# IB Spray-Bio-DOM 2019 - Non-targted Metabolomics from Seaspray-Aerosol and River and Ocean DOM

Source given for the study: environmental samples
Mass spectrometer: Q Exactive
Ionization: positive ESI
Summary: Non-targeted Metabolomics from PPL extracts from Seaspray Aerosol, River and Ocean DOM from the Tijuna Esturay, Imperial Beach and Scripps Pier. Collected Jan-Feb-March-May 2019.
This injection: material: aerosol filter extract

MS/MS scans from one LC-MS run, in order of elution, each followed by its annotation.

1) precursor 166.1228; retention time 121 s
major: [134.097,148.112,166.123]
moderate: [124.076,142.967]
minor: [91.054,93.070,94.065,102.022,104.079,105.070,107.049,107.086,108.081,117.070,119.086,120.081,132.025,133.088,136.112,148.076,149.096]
Ion formula C10H16NO+; adduct and structure open. Estimated probability 1.00.
Peak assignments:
- 94.065 = C6H8N+ loss of C4H8O
- 105.070 = C8H9+ loss of C2H7NO
- 108.081 = C7H10N+ loss of C3H6O
- 117.070 = C9H9+ loss of CH7NO
- 124.076 = C7H10NO+ loss of C3H6
- 134.097 = C9H12N+ loss of CH4O
- 136.112 = C9H14N+ loss of CH2O
- 148.112 = C10H14N+ loss of H2O
- 166.123 = C10H16NO+ precursor

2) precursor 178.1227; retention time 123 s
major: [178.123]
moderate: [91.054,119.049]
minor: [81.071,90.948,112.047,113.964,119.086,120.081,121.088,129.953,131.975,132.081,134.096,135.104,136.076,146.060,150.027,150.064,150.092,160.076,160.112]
Ion formula C11H16NO+; adduct and structure open. Estimated probability 1.00.
Candidates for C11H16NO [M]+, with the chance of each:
- trimethyl(phenacyl)azanium, C[N+](C)(C)CC(=O)c1ccccc1: 0.14
- (2-formylphenyl)methyl-trimethylazanium, C[N+](C)(C)Cc1ccccc1C=O: 0.09
- trimethyl-(4-methylbenzoyl)azanium, Cc1ccc(C(=O)[N+](C)(C)C)cc1: 0.07
- [(E)-2-(4-hydroxyphenyl)ethenyl]-trimethylazanium, C[N+](C)(C)C=Cc1ccc(O)cc1: 0.06
- something else: 0.64
Peak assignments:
- 91.054 = C7H7+ loss of C4H9NO
- 119.049 = C8H7O+ loss of C3H9N
- 119.086 = C9H11+ loss of C2H5NO
- 120.081 = C8H10N+ loss of C3H6O
- 132.081 = C9H10N+ loss of C2H6O
- 136.076 = C8H10NO+ loss of C3H6
- 150.092 = C9H12NO+ loss of C2H4
- 160.112 = C11H14N+ loss of H2O
- 178.123 = C11H16NO+ precursor

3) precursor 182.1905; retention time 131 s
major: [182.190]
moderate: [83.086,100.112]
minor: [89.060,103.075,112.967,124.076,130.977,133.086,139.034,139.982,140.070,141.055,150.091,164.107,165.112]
Ion formula C12H24N+; adduct and structure open. Estimated probability 0.99.
Peak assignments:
- 83.086 = C6H11+ loss of C6H13N
- 100.112 = C6H14N+ loss of C6H10
- 182.190 = C12H24N+ precursor

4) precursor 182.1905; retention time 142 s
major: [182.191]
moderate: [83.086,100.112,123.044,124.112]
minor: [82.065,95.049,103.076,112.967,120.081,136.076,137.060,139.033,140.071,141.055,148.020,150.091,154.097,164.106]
Ion formula C12H24N+; adduct and structure open. Estimated probability 1.00.
Peak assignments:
- 82.065 = C5H8N+
- 83.086 = C6H11+ loss of C6H13N
- 100.112 = C6H14N+ loss of C6H10
- 124.112 = C8H14N+ loss of C4H10
- 182.191 = C12H24N+ precursor

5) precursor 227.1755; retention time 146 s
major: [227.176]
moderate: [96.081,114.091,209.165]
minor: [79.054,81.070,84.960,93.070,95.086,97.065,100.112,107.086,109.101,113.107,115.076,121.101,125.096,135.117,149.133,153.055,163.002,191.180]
Ion formula C12H23N2O2+; adduct and structure open. Estimated probability 1.00.
Peak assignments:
- 79.054 = C6H7+
- 81.070 = C6H9+
- 93.070 = C7H9+
- 95.086 = C7H11+
- 96.081 = C6H10N+
- 97.065 = C6H9O+
- 100.112 = C6H14N+
- 107.086 = C8H11+
- 109.101 = C8H13+
- 113.107 = C6H13N2+
- 114.091 = C6H12NO+
- 115.076 = C6H11O2+
- 121.101 = C9H13+
- 125.096 = C8H13O+
- 135.117 = C10H15+ loss of C2H8N2O2
- 149.133 = C11H17+ loss of CH6N2O2
- 209.165 = C12H21N2O+ loss of H2O
- 227.176 = C12H23N2O2+ precursor

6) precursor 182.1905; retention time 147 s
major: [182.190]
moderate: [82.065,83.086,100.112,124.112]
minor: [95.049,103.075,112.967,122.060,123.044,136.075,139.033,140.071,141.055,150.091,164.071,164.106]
Ion formula C12H24N+; adduct and structure open. Estimated probability 1.00.
Peak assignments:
- 82.065 = C5H8N+
- 83.086 = C6H11+ loss of C6H13N
- 100.112 = C6H14N+ loss of C6H10
- 124.112 = C8H14N+ loss of C4H10
- 182.190 = C12H24N+ precursor

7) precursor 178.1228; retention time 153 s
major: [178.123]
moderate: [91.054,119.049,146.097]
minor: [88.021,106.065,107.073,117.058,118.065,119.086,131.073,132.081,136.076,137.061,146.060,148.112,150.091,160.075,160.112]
C11H16NO+; most likely C11H15NO as [M+H]+. No structure assigned. Estimated probability 0.70.
Peak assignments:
- 91.054 = C7H7+ loss of C4H9NO
- 106.065 = C7H8N+ loss of C4H8O
- 119.049 = C8H7O+ loss of C3H9N
- 119.086 = C9H11+ loss of C2H5NO
- 132.081 = C9H10N+ loss of C2H6O
- 136.076 = C8H10NO+ loss of C3H6
- 146.097 = C10H12N+ loss of CH4O
- 148.112 = C10H14N+ loss of CH2O
- 150.091 = C9H12NO+ loss of C2H4
- 160.112 = C11H14N+ loss of H2O
- 178.123 = C11H16NO+ precursor

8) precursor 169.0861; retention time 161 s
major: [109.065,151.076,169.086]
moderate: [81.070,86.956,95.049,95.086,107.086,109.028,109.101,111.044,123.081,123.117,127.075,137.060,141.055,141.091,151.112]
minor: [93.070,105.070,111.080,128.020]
Ion formula C9H13O3+; adduct and structure open. Estimated probability 1.00.
Candidates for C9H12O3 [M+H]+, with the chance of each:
- 3-methyl-2-(3-oxobutyl)-2H-furan-5-one, CC(=O)CCC1OC(=O)C=C1C: 0.16
- Epoxyoxophorone, CC1(C)CC(=O)C2OC2(C)C1=O: 0.04
- 2-(3-oxobutyl)cyclopentane-1,3-dione, CC(=O)CCC1C(=O)CCC1=O: 0.03
- CC(=O)CCC1=C(C)COC1=O (in silico): 0.03
- something else: 0.74
Peak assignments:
- 81.070 = C6H9+ loss of C3H4O3
- 93.070 = C7H9+ loss of C2H4O3
- 95.049 = C6H7O+ loss of C3H6O2
- 95.086 = C7H11+ loss of C2H2O3
- 105.070 = C8H9+ loss of CH2O2 + H2O
- 107.086 = C8H11+ loss of CH2O3
- 109.028 = C6H5O2+ loss of C3H8O
- 109.065 = C7H9O+ loss of C2H4O2
- 111.044 = C6H7O2+ loss of C3H6O
- 111.080 = C7H11O+ loss of C2H2O2
- 123.081 = C8H11O+ loss of CH2O2
- 127.075 = C7H11O2+ loss of C2H2O
- 137.060 = C8H9O2+ loss of CH4O
- 141.055 = C7H9O3+ loss of C2H4
- 141.091 = C8H13O2+ loss of CO
- 151.076 = C9H11O2+ loss of H2O
- 169.086 = C9H13O3+ precursor

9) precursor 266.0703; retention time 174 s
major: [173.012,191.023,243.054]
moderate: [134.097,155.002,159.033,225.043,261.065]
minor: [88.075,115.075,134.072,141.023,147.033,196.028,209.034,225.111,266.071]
Not annotated.

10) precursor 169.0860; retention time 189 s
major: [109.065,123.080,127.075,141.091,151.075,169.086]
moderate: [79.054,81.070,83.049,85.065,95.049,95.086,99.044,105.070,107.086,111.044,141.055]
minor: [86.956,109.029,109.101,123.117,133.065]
Ion formula C9H13O3+; adduct and structure open. Estimated probability 1.00.
Peak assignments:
- 79.054 = C6H7+ loss of C3H6O3
- 81.070 = C6H9+ loss of C3H4O3
- 83.049 = C5H7O+ loss of C4H6O2
- 85.065 = C5H9O+ loss of C4H4O2
- 95.049 = C6H7O+ loss of C3H6O2
- 95.086 = C7H11+ loss of C2H2O3
- 99.044 = C5H7O2+ loss of C4H6O
- 105.070 = C8H9+ loss of CH2O2 + H2O
- 107.086 = C8H11+ loss of CH2O3
- 109.029 = C6H5O2+ loss of C3H8O
- 109.065 = C7H9O+ loss of C2H4O2
- 111.044 = C6H7O2+ loss of C3H6O
- 123.080 = C8H11O+ loss of CH2O2
- 127.075 = C7H11O2+ loss of C2H2O
- 133.065 = C9H9O+ loss of 2 H2O
- 141.055 = C7H9O3+ loss of C2H4
- 141.091 = C8H13O2+ loss of CO
- 151.075 = C9H11O2+ loss of H2O
- 169.086 = C9H13O3+ precursor

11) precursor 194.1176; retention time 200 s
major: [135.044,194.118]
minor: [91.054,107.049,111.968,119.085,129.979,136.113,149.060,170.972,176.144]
Ion formula C11H16NO2+; adduct and structure open. Estimated probability 1.00.
Peak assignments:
- 91.054 = C7H7+
- 107.049 = C7H7O+ loss of C4H9NO
- 135.044 = C8H7O2+ loss of C3H9N
- 149.060 = C9H9O2+ loss of C2H7N
- 194.118 = C11H16NO2+ precursor

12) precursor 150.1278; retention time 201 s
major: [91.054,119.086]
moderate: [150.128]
Ion formula C10H16N+; adduct and structure open. Class: Benzene and substituted derivatives. Estimated probability 1.00.
Peak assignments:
- 91.054 = C7H7+ loss of C3H9N
- 119.086 = C9H11+ loss of CH5N
- 150.128 = C10H16N+ precursor

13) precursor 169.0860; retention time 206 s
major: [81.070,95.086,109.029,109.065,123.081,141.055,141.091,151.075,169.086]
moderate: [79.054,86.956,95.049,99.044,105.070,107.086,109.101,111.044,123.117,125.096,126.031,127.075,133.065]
Ion formula C9H13O3+; adduct and structure open. Estimated probability 1.00.
Peak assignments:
- 79.054 = C6H7+ loss of C3H6O3
- 81.070 = C6H9+ loss of C3H4O3
- 95.049 = C6H7O+ loss of C3H6O2
- 95.086 = C7H11+ loss of C2H2O3
- 99.044 = C5H7O2+ loss of C4H6O
- 105.070 = C8H9+ loss of CH2O2 + H2O
- 107.086 = C8H11+ loss of CH2O3
- 109.029 = C6H5O2+ loss of C3H8O
- 109.065 = C7H9O+ loss of C2H4O2
- 111.044 = C6H7O2+ loss of C3H6O
- 123.081 = C8H11O+ loss of CH2O2
- 125.096 = C8H13O+ loss of CO2
- 126.031 = C6H6O3+•
- 127.075 = C7H11O2+ loss of C2H2O
- 133.065 = C9H9O+ loss of 2 H2O
- 141.055 = C7H9O3+ loss of C2H4
- 141.091 = C8H13O2+ loss of CO
- 151.075 = C9H11O2+ loss of H2O
- 169.086 = C9H13O3+ precursor

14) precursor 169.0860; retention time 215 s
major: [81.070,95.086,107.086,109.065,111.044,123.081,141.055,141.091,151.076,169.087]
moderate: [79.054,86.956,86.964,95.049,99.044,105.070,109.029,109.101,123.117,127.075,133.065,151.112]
Ion formula C9H13O3+; adduct and structure open. Estimated probability 1.00.
Candidates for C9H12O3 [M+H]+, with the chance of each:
- 3-methyl-2-(3-oxobutyl)-2H-furan-5-one, CC(=O)CCC1OC(=O)C=C1C: 0.16
- Epoxyoxophorone, CC1(C)CC(=O)C2OC2(C)C1=O: 0.04
- 2-(3-oxobutyl)cyclopentane-1,3-dione, CC(=O)CCC1C(=O)CCC1=O: 0.03
- CC(=O)CCC1=C(C)COC1=O (in silico): 0.03
- something else: 0.74
Peak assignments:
- 79.054 = C6H7+ loss of C3H6O3
- 81.070 = C6H9+ loss of C3H4O3
- 95.049 = C6H7O+ loss of C3H6O2
- 95.086 = C7H11+ loss of C2H2O3
- 99.044 = C5H7O2+ loss of C4H6O
- 105.070 = C8H9+ loss of CH2O2 + H2O
- 107.086 = C8H11+ loss of CH2O3
- 109.029 = C6H5O2+ loss of C3H8O
- 109.065 = C7H9O+ loss of C2H4O2
- 111.044 = C6H7O2+ loss of C3H6O
- 123.081 = C8H11O+ loss of CH2O2
- 127.075 = C7H11O2+ loss of C2H2O
- 133.065 = C9H9O+ loss of 2 H2O
- 141.055 = C7H9O3+ loss of C2H4
- 141.091 = C8H13O2+ loss of CO
- 151.076 = C9H11O2+ loss of H2O
- 169.087 = C9H13O3+ precursor

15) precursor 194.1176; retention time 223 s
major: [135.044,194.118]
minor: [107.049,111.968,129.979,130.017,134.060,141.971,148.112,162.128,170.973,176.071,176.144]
Ion formula C11H16NO2+; adduct and structure open. Estimated probability 1.00.
Peak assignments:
- 107.049 = C7H7O+ loss of C4H9NO
- 135.044 = C8H7O2+ loss of C3H9N
- 194.118 = C11H16NO2+ precursor

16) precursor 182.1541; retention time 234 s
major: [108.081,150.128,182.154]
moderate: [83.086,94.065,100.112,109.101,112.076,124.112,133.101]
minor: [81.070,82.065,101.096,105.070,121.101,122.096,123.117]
Ion formula C11H20NO+; adduct and structure open. Estimated probability 0.99.
Peak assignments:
- 83.086 = C6H11+ loss of C5H9NO
- 94.065 = C6H8N+ loss of C5H12O
- 100.112 = C6H14N+ loss of C5H6O
- 108.081 = C7H10N+ loss of C4H10O
- 109.101 = C8H13+ loss of C3H7NO
- 112.076 = C6H10NO+ loss of C5H10
- 124.112 = C8H14N+ loss of C3H6O
- 133.101 = C10H13+ loss of CH7NO
- 150.128 = C10H16N+ loss of CH4O
- 182.154 = C11H20NO+ precursor

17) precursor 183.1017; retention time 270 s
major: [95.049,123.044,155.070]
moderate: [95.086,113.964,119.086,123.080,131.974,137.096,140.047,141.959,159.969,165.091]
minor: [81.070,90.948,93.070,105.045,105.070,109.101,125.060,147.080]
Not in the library, but it fragments like Hydroxytyrosol (OCCc1ccc(O)c(O)c1) offset by +28.0313 = +C2H4. That gives C10H14O3 ([M+H]+). The link is tentative.
Peak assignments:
- 81.070 = C6H9+
- 93.070 = C7H9+ loss of C3H6O3
- 95.049 = C6H7O+ loss of C4H8O2
- 95.086 = C7H11+ loss of C3H4O3
- 109.101 = C8H13+ loss of C2H2O3
- 123.044 = C7H7O2+ loss of C3H8O
- 123.080 = C8H11O+ loss of C2H4O2
- 140.047 = C7H8O3+•
- 155.070 = C8H11O3+ loss of C2H4

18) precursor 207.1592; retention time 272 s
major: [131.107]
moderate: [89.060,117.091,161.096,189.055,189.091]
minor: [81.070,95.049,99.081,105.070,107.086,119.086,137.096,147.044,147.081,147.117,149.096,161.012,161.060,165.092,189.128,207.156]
C10H23O4+; most likely C10H22O4 as [M+H]+. No structure assigned. Estimated probability 0.97.
Peak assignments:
- 81.070 = C6H9+
- 89.060 = C4H9O2+
- 99.081 = C6H11O+
- 117.091 = C6H13O2+ loss of C4H10O2
- 131.107 = C7H15O2+ loss of C3H8O2

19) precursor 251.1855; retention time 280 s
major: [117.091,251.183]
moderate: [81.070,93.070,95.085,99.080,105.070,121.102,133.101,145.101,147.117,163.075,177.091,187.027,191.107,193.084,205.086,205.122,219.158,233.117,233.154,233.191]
C12H27O5+; most likely C12H26O5 as [M+H]+. No structure assigned. Class: Organooxygen compounds. Estimated probability 0.92.
Peak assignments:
- 81.070 = C6H9+
- 93.070 = C7H9+
- 95.085 = C7H11+
- 99.080 = C6H11O+
- 105.070 = C8H9+
- 117.091 = C6H13O2+
- 121.102 = C9H13+
- 133.101 = C10H13+
- 147.117 = C11H15+
- 251.183 = C12H27O5+ precursor

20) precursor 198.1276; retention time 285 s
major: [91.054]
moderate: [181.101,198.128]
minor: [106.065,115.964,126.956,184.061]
Ion formula C14H16N+; adduct and structure open. Estimated probability 1.00.
Peak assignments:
- 91.054 = C7H7+
- 181.101 = C14H13+ loss of NH3
- 198.128 = C14H16N+ precursor

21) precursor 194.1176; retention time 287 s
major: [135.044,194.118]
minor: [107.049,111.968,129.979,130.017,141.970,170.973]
Ion formula C11H16NO2+; adduct and structure open. Estimated probability 1.00.
Peak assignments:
- 107.049 = C7H7O+ loss of C4H9NO
- 135.044 = C8H7O2+ loss of C3H9N
- 194.118 = C11H16NO2+ precursor

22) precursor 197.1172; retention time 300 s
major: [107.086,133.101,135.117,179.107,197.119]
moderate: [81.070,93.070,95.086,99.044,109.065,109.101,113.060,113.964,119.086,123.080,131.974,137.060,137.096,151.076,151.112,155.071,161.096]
Formula C11H16O3, ion [M+H]+. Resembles Loliolide (C1C(O)CC(C)(C)C2=CC(=O)OC12C) but not peak for peak; possibly an isomer.
Peak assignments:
- 81.070 = C6H9+
- 93.070 = C7H9+
- 95.086 = C7H11+
- 99.044 = C5H7O2+ loss of C6H10O
- 107.086 = C8H11+ loss of C3H6O3
- 109.065 = C7H9O+ loss of C4H8O2
- 109.101 = C8H13+ loss of C3H4O3
- 113.060 = C6H9O2+ loss of C5H8O
- 119.086 = C9H11+ loss of C2H6O3
- 123.080 = C8H11O+ loss of C3H6O2
- 133.101 = C10H13+ loss of CH2O2 + H2O
- 135.117 = C10H15+ loss of CH2O3
- 137.060 = C8H9O2+ loss of C3H8O
- 137.096 = C9H13O+ loss of C2H4O2
- 151.076 = C9H11O2+ loss of C2H6O
- 151.112 = C10H15O+ loss of CH2O2
- 161.096 = C11H13O+ loss of 2 H2O
- 179.107 = C11H15O2+ loss of H2O
- 197.119 = C11H17O3+ precursor

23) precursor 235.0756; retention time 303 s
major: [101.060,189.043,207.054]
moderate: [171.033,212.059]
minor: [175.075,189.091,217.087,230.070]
No annotation.

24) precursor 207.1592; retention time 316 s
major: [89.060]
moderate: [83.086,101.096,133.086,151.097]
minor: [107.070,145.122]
Ion formula C10H23O4+; adduct and structure open. Class: Organooxygen compounds. Estimated probability 1.00.
Peak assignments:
- 83.086 = C6H11+
- 89.060 = C4H9O2+
- 101.096 = C6H13O+
- 107.070 = C4H11O3+
- 133.086 = C6H13O3+ loss of C4H10O
- 151.097 = C6H15O4+ loss of C4H8

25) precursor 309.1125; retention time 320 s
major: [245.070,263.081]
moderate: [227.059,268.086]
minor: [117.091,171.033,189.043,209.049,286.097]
No confident match or formula.
